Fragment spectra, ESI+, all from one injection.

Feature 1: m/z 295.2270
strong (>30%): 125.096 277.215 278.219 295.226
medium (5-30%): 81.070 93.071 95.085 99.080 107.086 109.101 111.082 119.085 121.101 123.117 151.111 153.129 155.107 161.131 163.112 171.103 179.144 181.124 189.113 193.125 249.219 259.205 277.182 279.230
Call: Composition C18H31O3+; not identified further. Confidence 1.00. Retention time: 5.2 min.
Fragment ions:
  295.226 C18H31O3+ (precursor)
  277.215 C18H29O2+ loss of H2O
  259.205 C18H27O+ loss of 2 H2O
  181.124 C11H17O2+
  179.144 C12H19O+
  171.103 C9H15O3+
  163.112 C11H15O+
  161.131 C12H17+
  155.107 C9H15O2+
  153.129 C10H17O+
  151.111 C10H15O+
  125.096 C8H13O+
  123.117 C9H15+
  121.101 C9H13+
  119.085 C9H11+
  111.082 C7H11O+
  109.101 C8H13+
  107.086 C8H11+
  99.080 C6H11O+
  95.085 C7H11+
  93.071 C7H9+
  81.070 C6H9+

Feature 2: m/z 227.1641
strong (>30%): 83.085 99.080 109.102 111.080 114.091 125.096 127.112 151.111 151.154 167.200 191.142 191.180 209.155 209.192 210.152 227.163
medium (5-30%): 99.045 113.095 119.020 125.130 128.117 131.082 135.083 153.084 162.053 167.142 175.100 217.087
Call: Composition C13H23O3+; not identified further. Confidence 0.98. Retention time: 5.3 min.
Fragment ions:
  227.163 C13H23O3+ (precursor)
  209.155 C13H21O2+ loss of H2O
  191.142 C13H19O+ loss of 2 H2O
  167.142 C11H19O+ loss of C2H4O2
  151.111 C10H15O+ loss of C3H8O2
  127.112 C8H15O+
  125.096 C8H13O+
  113.095 C7H13O+
  111.080 C7H11O+
  109.102 C8H13+
  99.080 C6H11O+
  99.045 C5H7O2+
  83.085 C6H11+

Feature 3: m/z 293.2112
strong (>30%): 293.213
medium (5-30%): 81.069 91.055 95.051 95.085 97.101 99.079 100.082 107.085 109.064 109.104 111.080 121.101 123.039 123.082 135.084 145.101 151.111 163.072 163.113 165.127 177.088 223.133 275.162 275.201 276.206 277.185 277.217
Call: Composition C18H29O3+; not identified further. Confidence 0.94. Retention time: 4.5 min.
Fragment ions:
  293.213 C18H29O3+ (precursor)
  275.201 C18H27O2+ loss of H2O
  223.133 C13H19O3+ loss of C5H10
  165.127 C11H17O+
  163.113 C11H15O+
  151.111 C10H15O+
  145.101 C11H13+
  123.082 C8H11O+
  121.101 C9H13+
  111.080 C7H11O+
  109.064 C7H9O+
  107.085 C8H11+
  99.079 C6H11O+
  97.101 C7H13+
  95.085 C7H11+
  91.055 C7H7+
  81.069 C6H9+

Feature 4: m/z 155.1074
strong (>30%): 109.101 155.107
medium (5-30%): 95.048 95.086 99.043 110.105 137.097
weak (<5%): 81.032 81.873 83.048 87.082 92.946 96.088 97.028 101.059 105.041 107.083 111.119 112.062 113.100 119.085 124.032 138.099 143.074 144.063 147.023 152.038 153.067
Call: Ion C9H15O2+, likely [M+H]+ of C9H14O2; structure open. Confidence 0.96. Retention time: 4.4 min.
Fragment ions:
  155.107 C9H15O2+ (precursor)
  137.097 C9H13O+ loss of H2O
  109.101 C8H13+ loss of CH2O2
  99.043 C5H7O2+ loss of C4H8
  95.086 C7H11+ loss of C2H4O2
  95.048 C6H7O+ loss of C3H8O
Candidates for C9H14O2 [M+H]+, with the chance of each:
  0.43 2-nonen-4-olide, CCCCCC1C=CC(=O)O1
  0.05 2-butan-2-yl-2,3-dihydropyran-6-one, CCC(C)C1CC=CC(=O)O1
  0.03 2-butyl-3-methyl-2H-furan-5-one, CCCCC1OC(=O)C=C1C
  0.49 something else

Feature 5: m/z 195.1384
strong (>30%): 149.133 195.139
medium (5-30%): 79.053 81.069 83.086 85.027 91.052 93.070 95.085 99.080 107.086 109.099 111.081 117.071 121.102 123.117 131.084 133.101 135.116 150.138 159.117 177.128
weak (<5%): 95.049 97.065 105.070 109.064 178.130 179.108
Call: Composition C12H19O2+; not identified further. Confidence 1.00. Retention time: 4.2 min.
Fragment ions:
  195.139 C12H19O2+ (precursor)
  179.108 C11H15O2+ loss of CH4
  177.128 C12H17O+ loss of H2O
  159.117 C12H15+ loss of 2 H2O
  149.133 C11H17+ loss of CH2O2
  135.116 C10H15+ loss of C2H4O2
  133.101 C10H13+ loss of C2H6O2
  131.084 C10H11+ loss of C2H8O2
  123.117 C9H15+ loss of C3H4O2
  121.102 C9H13+ loss of C3H6O2
  117.071 C9H9+ loss of C3H10O2
  111.081 C7H11O+ loss of C5H8O
  109.064 C7H9O+ loss of C5H10O
  107.086 C8H11+ loss of C4H8O2
  105.070 C8H9+ loss of C4H10O2
  99.080 C6H11O+ loss of C6H8O
  97.065 C6H9O+ loss of C6H10O
  95.085 C7H11+
  95.049 C6H7O+
  93.070 C7H9+
  83.086 C6H11+
  81.069 C6H9+
  79.053 C6H7+

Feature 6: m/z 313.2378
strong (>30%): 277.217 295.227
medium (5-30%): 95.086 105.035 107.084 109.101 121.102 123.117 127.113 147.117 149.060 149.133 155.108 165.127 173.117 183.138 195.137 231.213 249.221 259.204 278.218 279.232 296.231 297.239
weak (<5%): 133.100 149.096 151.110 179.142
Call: Composition C18H33O4+; not identified further. Confidence 1.00. Retention time: 5.4 min.
Fragment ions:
  295.227 C18H31O3+ loss of H2O
  277.217 C18H29O2+ loss of 2 H2O
  259.204 C18H27O+ loss of 3 H2O
  249.221 C17H29O+ loss of CH2O2 + H2O
  231.213 C17H27+ loss of CH6O4
  195.137 C12H19O2+
  183.138 C11H19O2+
  179.142 C12H19O+
  173.117 C9H17O3+
  165.127 C11H17O+
  155.108 C9H15O2+
  149.133 C11H17+
  149.096 C10H13O+
  149.060 C9H9O2+
  147.117 C11H15+
  127.113 C8H15O+
  123.117 C9H15+
  121.102 C9H13+
  109.101 C8H13+
  107.084 C8H11+
  105.035 C7H5O+
  95.086 C7H11+

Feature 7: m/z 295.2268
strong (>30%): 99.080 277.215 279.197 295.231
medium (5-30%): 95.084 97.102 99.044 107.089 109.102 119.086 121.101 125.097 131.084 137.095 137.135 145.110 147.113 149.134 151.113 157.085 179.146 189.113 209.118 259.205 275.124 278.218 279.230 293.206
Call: Composition C18H31O3+; not identified further. Confidence 0.99. Retention time: 4.8 min.
Fragment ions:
  279.197 C17H27O3+ loss of CH4
  277.215 C18H29O2+ loss of H2O
  259.205 C18H27O+ loss of 2 H2O
  209.118 C12H17O3+ loss of C6H14
  157.085 C8H13O3+
  151.113 C10H15O+
  149.134 C11H17+
  137.095 C9H13O+
  131.084 C10H11+
  125.097 C8H13O+
  121.101 C9H13+
  119.086 C9H11+
  109.102 C8H13+
  99.080 C6H11O+
  99.044 C5H7O2+
  97.102 C7H13+
  95.084 C7H11+

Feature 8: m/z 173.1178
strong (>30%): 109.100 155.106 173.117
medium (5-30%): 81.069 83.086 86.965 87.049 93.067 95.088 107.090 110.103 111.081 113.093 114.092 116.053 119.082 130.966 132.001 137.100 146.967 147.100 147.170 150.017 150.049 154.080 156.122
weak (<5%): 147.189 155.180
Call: Ion C9H17O3+, likely [M+H]+ of C9H16O3; structure open. Confidence 0.94. Retention time: 5.4 min.
Fragment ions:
  173.117 C9H17O3+ (precursor)
  155.106 C9H15O2+ loss of H2O
  111.081 C7H11O+ loss of C2H6O2
  109.100 C8H13+ loss of CH2O2 + H2O
  83.086 C6H11+ loss of C3H6O3
  81.069 C6H9+ loss of C3H8O3

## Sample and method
Source: Homo sapiens
Instrument: maXis (Bruker Daltonics maXis series)
Preparation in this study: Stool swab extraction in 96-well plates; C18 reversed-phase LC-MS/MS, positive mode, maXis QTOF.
Material: human stool
Dataset: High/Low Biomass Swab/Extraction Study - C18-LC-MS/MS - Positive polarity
